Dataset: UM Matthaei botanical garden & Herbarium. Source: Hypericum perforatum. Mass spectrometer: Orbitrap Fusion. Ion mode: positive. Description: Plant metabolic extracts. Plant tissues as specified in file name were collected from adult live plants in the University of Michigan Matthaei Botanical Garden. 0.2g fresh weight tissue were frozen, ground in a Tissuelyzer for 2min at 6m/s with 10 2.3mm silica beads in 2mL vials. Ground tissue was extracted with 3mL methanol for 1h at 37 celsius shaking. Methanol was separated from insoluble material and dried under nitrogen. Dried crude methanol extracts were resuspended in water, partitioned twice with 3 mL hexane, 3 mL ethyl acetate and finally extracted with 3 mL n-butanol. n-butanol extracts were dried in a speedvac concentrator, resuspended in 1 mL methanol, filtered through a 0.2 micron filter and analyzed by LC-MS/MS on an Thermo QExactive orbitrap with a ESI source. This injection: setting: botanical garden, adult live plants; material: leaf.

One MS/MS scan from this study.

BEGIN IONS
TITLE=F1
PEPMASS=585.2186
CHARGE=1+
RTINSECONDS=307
59.035 2
85.029 5 C4H5O2+
97.102 3
130.103 2
203.052 3
235.098 4 C13H15O4+
243.138 3
247.097 6 C14H15O4+
259.096 19
277.107 29 C15H17O5+
301.108 16 C17H17O5+
325.108 5
343.118 14 C19H19O6+
393.947 3
403.138 15
410.131 3
421.149 25
423.198 5
439.160 100 C21H27O10+
467.258 3
585.212 5
END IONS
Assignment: C27H37O14+; most likely C27H36O14 as [M+H]+. No structure assigned.
